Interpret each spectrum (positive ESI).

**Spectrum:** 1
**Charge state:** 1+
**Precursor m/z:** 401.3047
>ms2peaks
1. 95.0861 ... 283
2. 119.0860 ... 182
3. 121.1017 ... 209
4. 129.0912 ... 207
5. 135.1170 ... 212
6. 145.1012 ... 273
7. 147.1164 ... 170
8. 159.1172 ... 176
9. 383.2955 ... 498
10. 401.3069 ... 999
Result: Main product ions: 383.2955 C26H39O2+, 145.1012 C11H13+, 95.0861 C7H11+. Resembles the [M+H-H2O]+ spectrum of Deoxycholic acid (CC(CCC(=O)O)C1CCC2C3CCC4CC(O)CCC4(C)C3CC(O)C12C, m/z 375.2894); the precursor differs by +C2H2. (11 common, 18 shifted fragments) That gives C26H41O3+. The scaffold is a hypothesis. Retention time: 4.4 min.

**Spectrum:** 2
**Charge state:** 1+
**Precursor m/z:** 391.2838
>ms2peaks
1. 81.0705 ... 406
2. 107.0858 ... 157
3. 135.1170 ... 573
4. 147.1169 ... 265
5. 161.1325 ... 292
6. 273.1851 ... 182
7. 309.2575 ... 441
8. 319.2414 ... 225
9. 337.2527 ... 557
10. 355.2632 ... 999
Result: Neutral losses: H4O2 (two waters) to 355.2632. [M+H]+ of 12-Ketolithocholic acid (C24H38O4); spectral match. CC(CCC(=O)O)C1CCC2C3CCC4CC(O)CCC4(C)C3CC(=O)C12C. (Steroids and steroid derivatives). Retention time: 4.4 min.

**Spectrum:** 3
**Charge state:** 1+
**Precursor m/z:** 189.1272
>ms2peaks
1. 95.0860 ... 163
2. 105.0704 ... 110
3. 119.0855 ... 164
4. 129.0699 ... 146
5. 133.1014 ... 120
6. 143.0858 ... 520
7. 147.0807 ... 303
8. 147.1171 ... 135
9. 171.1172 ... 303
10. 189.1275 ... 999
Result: Peaks explained: 171.1172 C13H15+, 147.0807 C10H11O+, 143.0858 C11H11+, 119.0855 C9H11+. Ion formula C13H17O+; adduct and structure open. Retention time: 4.4 min.

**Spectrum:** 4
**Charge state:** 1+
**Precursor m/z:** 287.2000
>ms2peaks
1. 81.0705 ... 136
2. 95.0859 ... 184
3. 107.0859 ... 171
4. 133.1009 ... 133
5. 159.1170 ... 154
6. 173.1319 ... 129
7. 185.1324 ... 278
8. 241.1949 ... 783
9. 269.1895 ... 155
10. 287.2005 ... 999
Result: Fragments: 269.1895 C19H25O+, 241.1949 C18H25+, 185.1324 C14H17+, 159.1170 C12H15+, 107.0859 C8H11+, 95.0859 C7H11+. Ion formula C19H27O2+; adduct and structure open. Retention time: 4.4 min.

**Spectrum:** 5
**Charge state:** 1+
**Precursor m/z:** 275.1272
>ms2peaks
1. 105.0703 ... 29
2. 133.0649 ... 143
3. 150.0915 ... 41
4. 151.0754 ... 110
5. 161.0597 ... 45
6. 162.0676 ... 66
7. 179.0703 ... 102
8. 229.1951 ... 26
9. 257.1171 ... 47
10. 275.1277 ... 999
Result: Fragments: 179.0703 C10H11O3+, 151.0754 C9H11O2+, 133.0649 C9H9O+. Ion formula C16H19O4+; adduct and structure open. Retention time: 4.4 min.

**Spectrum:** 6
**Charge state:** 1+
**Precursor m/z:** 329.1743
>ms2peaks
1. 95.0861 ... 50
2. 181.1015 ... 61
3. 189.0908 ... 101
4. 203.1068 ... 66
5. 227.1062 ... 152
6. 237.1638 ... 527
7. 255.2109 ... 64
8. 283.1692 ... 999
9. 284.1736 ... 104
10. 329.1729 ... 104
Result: Fragment formulas: 283.1692 C19H23O2+, 237.1638 C18H21+, 227.1062 C15H15O2+, 189.0908 C12H13O2+, 181.1015 C14H13+, 95.0861 C7H11+. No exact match. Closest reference: Gibberellin A12, C=C1CC23CC1CCC2C1(C)CCCC(C)(C(=O)O)C1C3C(=O)O ([M+H]+ 333.2060), shifted by -4.0313 (-H4). (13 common, 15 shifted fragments) That gives C20H24O4 ([M+H]+). The scaffold is a hypothesis. Retention time: 4.4 min.

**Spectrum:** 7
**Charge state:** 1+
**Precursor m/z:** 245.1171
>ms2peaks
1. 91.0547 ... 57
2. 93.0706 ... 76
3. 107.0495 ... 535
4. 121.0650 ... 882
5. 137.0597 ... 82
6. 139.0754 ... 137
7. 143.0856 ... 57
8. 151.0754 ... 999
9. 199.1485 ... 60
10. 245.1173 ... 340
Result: Fragment formulas: 151.0754 C9H11O2+, 139.0754 C8H11O2+, 137.0597 C8H9O2+, 121.0650 C8H9O+, 107.0495 C7H7O+, 93.0706 C7H9+. Ion formula C15H17O3+; adduct and structure open. Class: Stilbenes. Retention time: 4.4 min.

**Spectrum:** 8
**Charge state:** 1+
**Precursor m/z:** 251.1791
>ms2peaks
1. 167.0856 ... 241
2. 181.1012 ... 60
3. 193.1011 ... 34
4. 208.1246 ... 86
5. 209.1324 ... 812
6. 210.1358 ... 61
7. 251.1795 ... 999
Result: Ion formula C19H23+; adduct and structure open. Retention time: 4.5 min.

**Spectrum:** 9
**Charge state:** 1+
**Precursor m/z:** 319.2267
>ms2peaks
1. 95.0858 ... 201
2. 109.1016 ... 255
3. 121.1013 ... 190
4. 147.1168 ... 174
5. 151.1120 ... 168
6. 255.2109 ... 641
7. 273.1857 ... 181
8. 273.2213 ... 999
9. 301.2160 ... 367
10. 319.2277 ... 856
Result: Assigned ions: 301.2160 C20H29O2+, 273.2213 C19H29O+, 255.2109 C19H27+, 109.1016 C8H13+. Ion formula C20H31O3+; adduct and structure open. Class: Prenol lipids. Retention time: 4.5 min.

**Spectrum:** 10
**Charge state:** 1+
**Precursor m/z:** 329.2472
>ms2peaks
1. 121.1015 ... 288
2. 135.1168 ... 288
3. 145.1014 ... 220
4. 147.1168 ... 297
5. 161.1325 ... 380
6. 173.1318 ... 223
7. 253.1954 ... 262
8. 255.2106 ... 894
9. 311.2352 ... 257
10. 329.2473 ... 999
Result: Peaks explained: 255.2106 C19H27+, 253.1954 C19H25+, 161.1325 C12H17+, 147.1168 C11H15+, 135.1168 C10H15+, 121.1015 C9H13+. Ion formula C22H33O2+; adduct and structure open. Class: Steroids and steroid derivatives. Retention time: 4.5 min.

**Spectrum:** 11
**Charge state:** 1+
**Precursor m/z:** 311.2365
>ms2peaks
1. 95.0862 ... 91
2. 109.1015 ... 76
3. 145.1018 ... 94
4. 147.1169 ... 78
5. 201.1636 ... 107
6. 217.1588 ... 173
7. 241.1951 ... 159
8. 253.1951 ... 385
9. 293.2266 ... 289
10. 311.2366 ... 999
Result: Fragments: 293.2266 C22H29+, 253.1951 C19H25+. Ion formula C22H31O+; adduct and structure open. Retention time: 4.5 min.

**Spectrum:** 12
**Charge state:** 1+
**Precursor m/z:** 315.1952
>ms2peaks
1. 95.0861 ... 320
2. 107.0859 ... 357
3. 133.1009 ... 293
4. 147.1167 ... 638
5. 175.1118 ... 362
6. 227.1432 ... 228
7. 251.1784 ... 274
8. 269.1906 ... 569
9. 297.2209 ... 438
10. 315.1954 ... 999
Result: Fragment formulas: 269.1906 C19H25O+, 175.1118 C12H15O+, 147.1167 C11H15+. Ion formula C20H27O3+; adduct and structure open. Retention time: 4.5 min.

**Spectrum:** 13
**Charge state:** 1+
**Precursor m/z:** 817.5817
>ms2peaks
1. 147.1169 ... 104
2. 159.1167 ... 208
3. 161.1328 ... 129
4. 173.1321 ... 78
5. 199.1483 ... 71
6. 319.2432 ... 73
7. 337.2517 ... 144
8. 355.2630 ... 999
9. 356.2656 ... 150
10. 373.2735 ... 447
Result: Assigned ions: 373.2735 C24H37O3+, 355.2630 C24H35O2+, 173.1321 C13H17+, 161.1328 C12H17+, 159.1167 C12H15+, 147.1169 C11H15+. Ion formula C48H81O10+; adduct and structure open. Class: Steroids and steroid derivatives. Retention time: 4.5 min.
Structure candidates for C24H40O5 [2M+H]+, most likely first: Muricholic acid, CC(CCC(=O)O)C1CCC2C3C(O)C(O)C4CC(O)CCC4(C)C3CCC12C (0.30); something else (0.70)

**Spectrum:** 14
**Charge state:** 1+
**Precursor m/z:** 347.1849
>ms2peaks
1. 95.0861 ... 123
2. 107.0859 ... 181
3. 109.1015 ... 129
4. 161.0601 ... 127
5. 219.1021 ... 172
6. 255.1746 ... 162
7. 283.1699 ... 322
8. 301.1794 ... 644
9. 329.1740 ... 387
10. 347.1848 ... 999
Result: Assigned ions: 301.1794 C19H25O3+, 283.1699 C19H23O2+, 255.1746 C18H23O+, 219.1021 C13H15O3+, 109.1015 C8H13+, 107.0859 C8H11+. C20H27O5+; most likely C20H26O5 as [M+H]+. No structure assigned. Retention time: 4.5 min.

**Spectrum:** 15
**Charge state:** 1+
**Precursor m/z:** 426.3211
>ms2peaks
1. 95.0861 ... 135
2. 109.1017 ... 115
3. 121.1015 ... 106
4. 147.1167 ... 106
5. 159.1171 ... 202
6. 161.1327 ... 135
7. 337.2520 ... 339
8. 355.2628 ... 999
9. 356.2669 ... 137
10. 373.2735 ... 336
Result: Main product ions: 355.2628 C24H35O2+, 337.2520 C24H33O+. [M+NH4]+ of C24H40O5. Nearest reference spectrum cholic acid, C1(C(C)CCC(=O)O)CCC2C3C(O)CC4CC(O)CCC4(C)C3CC(O)C12C; the fit is partial, so an isomer is as likely. (Lipids and lipid-like molecules / Steroids and steroid derivatives). Retention time: 4.5 min.

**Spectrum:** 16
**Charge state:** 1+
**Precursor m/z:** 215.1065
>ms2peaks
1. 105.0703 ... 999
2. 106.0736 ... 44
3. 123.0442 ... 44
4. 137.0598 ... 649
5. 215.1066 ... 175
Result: Peaks explained: 137.0598 C8H9O2+, 123.0442 C7H7O2+, 105.0703 C8H9+. Ion formula C14H15O2+; adduct and structure open. Class: Stilbenes. Retention time: 4.6 min.

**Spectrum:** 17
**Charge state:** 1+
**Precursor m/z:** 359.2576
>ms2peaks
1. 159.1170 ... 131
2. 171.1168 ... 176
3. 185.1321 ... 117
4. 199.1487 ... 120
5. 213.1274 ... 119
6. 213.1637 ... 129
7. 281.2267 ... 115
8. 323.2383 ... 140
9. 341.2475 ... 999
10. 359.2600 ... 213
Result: Peaks explained: 341.2475 C23H33O2+, 171.1168 C13H15+. Ion formula C23H35O3+; adduct and structure open. Class: Steroids and steroid derivatives. Retention time: 4.6 min.

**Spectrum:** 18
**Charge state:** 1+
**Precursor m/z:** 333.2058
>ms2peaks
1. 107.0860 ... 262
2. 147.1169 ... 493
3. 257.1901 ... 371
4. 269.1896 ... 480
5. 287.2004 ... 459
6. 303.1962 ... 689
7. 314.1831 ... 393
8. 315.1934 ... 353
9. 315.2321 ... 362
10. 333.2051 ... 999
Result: Fragment formulas: 303.1962 C19H27O3+, 147.1169 C11H15+. Ion formula C20H29O4+; adduct and structure open. Retention time: 4.6 min.

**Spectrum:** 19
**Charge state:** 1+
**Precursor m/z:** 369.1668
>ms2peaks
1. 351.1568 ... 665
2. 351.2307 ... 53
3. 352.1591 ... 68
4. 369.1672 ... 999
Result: C20H26NaO5+; most likely C20H26O5 as [M+Na]+. No structure assigned. Retention time: 4.6 min.

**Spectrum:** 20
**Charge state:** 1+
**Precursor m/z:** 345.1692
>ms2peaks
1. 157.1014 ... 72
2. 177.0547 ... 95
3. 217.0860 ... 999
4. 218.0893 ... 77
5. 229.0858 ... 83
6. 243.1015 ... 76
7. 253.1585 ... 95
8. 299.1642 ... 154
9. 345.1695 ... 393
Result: Fragments: 299.1642 C19H23O3+, 217.0860 C13H13O3+. Ion formula C20H25O5+; adduct and structure open. Class: Prenol lipids. Retention time: 4.6 min.

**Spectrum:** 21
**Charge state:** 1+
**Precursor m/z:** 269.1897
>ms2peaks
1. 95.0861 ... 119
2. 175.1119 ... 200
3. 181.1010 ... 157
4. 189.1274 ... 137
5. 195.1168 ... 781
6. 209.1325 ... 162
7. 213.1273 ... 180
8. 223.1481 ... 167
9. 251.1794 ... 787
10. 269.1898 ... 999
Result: Assigned ions: 251.1794 C19H23+, 195.1168 C15H15+. Ion formula C19H25O+; adduct and structure open. Retention time: 4.6 min.

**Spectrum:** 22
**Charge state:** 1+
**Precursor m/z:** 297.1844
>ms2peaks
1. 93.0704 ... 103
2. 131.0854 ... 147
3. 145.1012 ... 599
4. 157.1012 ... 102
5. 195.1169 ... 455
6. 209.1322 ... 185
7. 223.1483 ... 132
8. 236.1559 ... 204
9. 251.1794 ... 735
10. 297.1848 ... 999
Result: Fragments: 251.1794 C19H23+, 223.1483 C17H19+, 209.1322 C16H17+, 195.1169 C15H15+, 145.1012 C11H13+, 131.0854 C10H11+. Ion formula C20H25O2+; adduct and structure open. Class: Prenol lipids. Retention time: 4.6 min.

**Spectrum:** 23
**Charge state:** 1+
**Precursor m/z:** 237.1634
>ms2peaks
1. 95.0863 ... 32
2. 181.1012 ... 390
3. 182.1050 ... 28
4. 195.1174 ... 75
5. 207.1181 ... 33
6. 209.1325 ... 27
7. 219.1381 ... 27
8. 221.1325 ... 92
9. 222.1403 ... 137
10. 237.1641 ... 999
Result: Assigned ions: 221.1325 C17H17+, 209.1325 C16H17+, 207.1181 C16H15+, 195.1174 C15H15+, 181.1012 C14H13+, 95.0863 C7H11+. Ion formula C18H21+; adduct and structure open. Retention time: 4.6 min.

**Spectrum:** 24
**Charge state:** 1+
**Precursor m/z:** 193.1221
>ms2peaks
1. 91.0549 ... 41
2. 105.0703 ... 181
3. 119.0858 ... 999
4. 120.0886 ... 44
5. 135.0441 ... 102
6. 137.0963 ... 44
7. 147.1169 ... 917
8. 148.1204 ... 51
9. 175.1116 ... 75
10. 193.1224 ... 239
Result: Fragment formulas: 175.1116 C12H15O+, 147.1169 C11H15+, 137.0963 C9H13O+, 135.0441 C8H7O2+, 119.0858 C9H11+, 105.0703 C8H9+. C12H17O2+; most likely C12H16O2 as [M+H]+. No structure assigned. Retention time: 4.6 min.

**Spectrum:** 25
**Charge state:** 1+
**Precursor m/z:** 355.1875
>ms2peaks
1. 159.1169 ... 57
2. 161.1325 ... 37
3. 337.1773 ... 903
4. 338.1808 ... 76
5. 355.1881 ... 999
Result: C20H28NaO4+; most likely C20H28O4 as [M+Na]+. No structure assigned. Class: Prenol lipids. Retention time: 4.6 min.

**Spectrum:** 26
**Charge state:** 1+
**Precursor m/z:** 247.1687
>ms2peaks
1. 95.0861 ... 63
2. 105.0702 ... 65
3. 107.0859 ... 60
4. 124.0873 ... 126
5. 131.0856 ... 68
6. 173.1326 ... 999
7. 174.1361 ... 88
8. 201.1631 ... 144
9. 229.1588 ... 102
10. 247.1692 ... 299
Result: Main product ions: 201.1631 C15H21+, 173.1326 C13H17+. Ion formula C16H23O2+; adduct and structure open. Retention time: 4.6 min.

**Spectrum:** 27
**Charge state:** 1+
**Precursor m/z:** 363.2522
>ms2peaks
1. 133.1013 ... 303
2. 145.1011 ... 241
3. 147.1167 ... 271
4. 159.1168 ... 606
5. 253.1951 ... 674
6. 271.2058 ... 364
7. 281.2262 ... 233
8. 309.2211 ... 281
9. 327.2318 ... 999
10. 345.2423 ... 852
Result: Fragment formulas: 345.2423 C22H33O3+, 327.2318 C22H31O2+, 271.2058 C19H27O+, 253.1951 C19H25+, 159.1168 C12H15+, 133.1013 C10H13+. C22H35O4+; most likely C22H34O4 as [M+H]+. No structure assigned. Class: Steroids and steroid derivatives. Retention time: 4.7 min.
Structure candidates, most likely first: Dinorhyocholic acid, CC(C(=O)O)C1CCC2C3C(O)C(O)C4CC(O)CCC4(C)C3CCC12C as [M+H-H2O]+ (0.12); CC1C(=O)OC2CC3C4CCC5CC(O)C(O)CC5(C)C4CCC3(C)C21 as [M+H]+ (0.09); CC(C(=O)O)C1CCC2C3CCC4CC(O)CCC4(C)C3C(=O)CC12C as [M+H]+ (0.08); Dinoravicholic acid, CC(C(=O)O)C1C(O)CC2C3C(O)CC4CC(O)CCC4(C)C3CCC21C as [M+H-H2O]+ (0.07); something else (0.64)

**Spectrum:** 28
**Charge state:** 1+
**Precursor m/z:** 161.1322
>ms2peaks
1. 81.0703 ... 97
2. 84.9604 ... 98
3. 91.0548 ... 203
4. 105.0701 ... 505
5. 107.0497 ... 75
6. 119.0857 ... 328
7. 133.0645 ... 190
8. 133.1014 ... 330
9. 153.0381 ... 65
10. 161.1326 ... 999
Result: Fragments: 133.1014 C10H13+, 105.0701 C8H9+. Ion formula C12H17+; adduct and structure open. Retention time: 4.7 min.
Structure candidates for C12H18O [M+H-H2O]+, most likely first: CC1(C)C2CC=C(C3(O)CC3)C1C2 (0.06); 2-ethenyl-6-ethylidenebicyclo[2.2.2]octan-2-ol, C=CC1(O)CC2CCC1C(=CC)C2 (0.06); something else (0.88)

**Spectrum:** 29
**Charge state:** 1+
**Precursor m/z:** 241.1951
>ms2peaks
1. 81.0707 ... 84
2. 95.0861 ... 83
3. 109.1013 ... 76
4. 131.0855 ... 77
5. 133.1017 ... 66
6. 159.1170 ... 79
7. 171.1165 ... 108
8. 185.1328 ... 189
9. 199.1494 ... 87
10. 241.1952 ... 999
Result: Fragment formulas: 199.1494 C15H19+, 185.1328 C14H17+, 171.1165 C13H15+, 159.1170 C12H15+, 95.0861 C7H11+, 81.0707 C6H9+. Ion formula C18H25+; adduct and structure open. Retention time: 4.7 min.
Structure candidates for C18H26O [M+H-H2O]+, most likely first: CC1=CCC2C(C)(CCC3C(C)=CCCC32C)C1=O (0.08); 8,11,12-trimethylbicyclo[9.3.1]pentadec-7-en-3-yn-2-one, CC1=CCCC#CC(=O)C2CCC(C)C(C)(CC1)C2 (0.04); something else (0.88)

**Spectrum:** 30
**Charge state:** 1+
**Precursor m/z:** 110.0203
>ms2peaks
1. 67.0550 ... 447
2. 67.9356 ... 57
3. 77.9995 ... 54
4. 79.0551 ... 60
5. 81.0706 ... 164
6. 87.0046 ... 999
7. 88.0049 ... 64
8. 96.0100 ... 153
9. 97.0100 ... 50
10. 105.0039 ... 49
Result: No confident match or formula. Retention time: 4.7 min.

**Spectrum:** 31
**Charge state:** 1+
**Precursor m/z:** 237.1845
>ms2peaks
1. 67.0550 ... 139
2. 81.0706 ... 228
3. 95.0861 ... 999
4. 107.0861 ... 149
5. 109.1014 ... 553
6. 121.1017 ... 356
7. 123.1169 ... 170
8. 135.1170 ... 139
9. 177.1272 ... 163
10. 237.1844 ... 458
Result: Fragment formulas: 177.1272 C12H17O+, 123.1169 C9H15+, 121.1017 C9H13+, 109.1014 C8H13+, 95.0861 C7H11+, 81.0706 C6H9+. Ion formula C15H25O2+; adduct and structure open. Retention time: 4.7 min.

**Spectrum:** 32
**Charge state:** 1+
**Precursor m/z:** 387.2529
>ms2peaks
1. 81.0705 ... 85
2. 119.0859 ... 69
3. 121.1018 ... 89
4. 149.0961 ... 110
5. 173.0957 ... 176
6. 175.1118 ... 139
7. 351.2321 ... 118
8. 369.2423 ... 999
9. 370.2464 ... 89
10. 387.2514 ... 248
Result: Main product ions: 369.2423 C24H33O3+, 351.2321 C24H31O2+, 175.1118 C12H15O+, 173.0957 C12H13O+. C24H35O4+; most likely C24H34O4 as [M+H]+. No structure assigned. Class: Steroids and steroid derivatives. Retention time: 4.8 min.

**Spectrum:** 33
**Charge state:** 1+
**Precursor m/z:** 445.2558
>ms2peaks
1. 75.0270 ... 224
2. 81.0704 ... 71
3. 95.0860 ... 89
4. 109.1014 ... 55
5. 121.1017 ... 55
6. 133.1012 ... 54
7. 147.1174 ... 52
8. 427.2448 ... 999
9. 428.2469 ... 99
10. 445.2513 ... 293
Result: Assigned ions: 427.2448 C24H36NaO5+, 95.0860 C7H11+. C24H38NaO6+; most likely C24H38O6 as [M+Na]+. No structure assigned. Retention time: 4.8 min.

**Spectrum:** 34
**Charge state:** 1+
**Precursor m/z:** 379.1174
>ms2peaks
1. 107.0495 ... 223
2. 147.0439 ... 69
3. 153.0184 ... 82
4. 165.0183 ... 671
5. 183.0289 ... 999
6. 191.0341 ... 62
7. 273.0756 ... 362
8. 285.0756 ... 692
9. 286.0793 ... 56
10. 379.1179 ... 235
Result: Ion formula C22H19O6+; adduct and structure open. Class: Diarylheptanoids. Retention time: 4.8 min.

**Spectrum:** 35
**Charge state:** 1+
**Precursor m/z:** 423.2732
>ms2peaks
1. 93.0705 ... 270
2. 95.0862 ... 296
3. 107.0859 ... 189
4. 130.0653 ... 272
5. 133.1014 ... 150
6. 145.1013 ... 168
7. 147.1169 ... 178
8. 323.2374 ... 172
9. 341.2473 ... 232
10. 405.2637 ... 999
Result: Fragments: 405.2637 C24H37O5+, 341.2473 C23H33O2+, 147.1169 C11H15+, 107.0859 C8H11+, 95.0862 C7H11+, 93.0705 C7H9+. Ion formula C24H39O6+; adduct and structure open. Retention time: 4.8 min.

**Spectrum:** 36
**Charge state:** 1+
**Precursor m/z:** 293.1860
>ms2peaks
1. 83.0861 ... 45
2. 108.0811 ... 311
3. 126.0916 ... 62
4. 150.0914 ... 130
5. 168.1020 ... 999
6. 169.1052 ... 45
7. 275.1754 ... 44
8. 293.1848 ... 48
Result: Peaks explained: 168.1020 C9H14NO2+, 150.0914 C9H12NO+, 126.0916 C7H12NO+, 108.0811 C7H10N+. Ion formula C16H25N2O3+; adduct and structure open. Retention time: 4.9 min.

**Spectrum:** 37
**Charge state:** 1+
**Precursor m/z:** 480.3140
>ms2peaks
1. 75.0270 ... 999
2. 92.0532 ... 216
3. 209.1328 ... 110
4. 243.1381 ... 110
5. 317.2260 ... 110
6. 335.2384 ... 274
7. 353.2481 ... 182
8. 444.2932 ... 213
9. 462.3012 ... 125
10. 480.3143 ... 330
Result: Assigned ions: 335.2384 C24H31O+, 75.0270 C3H7S+. C27H46NO4S+; most likely C27H45NO4S as [M+H]+. No structure assigned. Class: Steroids and steroid derivatives. Retention time: 4.9 min.
Structure candidates for C27H45NO4S [M+H]+, most likely first: CSCCNC(=O)CCC(C)C1CCC2C3C(O)CC4CC(O)CCC4(C)C3CC(=O)C12C (in silico) (0.14); something else (0.86)

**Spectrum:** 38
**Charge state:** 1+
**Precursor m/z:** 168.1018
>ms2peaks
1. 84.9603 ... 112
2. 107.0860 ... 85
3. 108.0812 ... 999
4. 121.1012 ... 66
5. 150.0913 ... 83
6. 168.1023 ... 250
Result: Fragment formulas: 150.0913 C9H12NO+, 108.0812 C7H10N+, 107.0860 C8H11+. C9H14NO2+; most likely C9H13NO2 as [M+H]+. No structure assigned. Retention time: 4.9 min.

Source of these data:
Source: Rattus norvegicus
Mass spectrometer: Q Exactive
Time: time point 2
Latitude and longitude as deposited: 42.06 N, 87.67 W
Method: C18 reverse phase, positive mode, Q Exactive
Extract: methanol-water methanol-water (1:1)
Treatment: prebiotic diet (GOS and polydextrose)
Strain: Sprague Dawley
Material: feces
Study: ONR Primary - Stool and Plasma
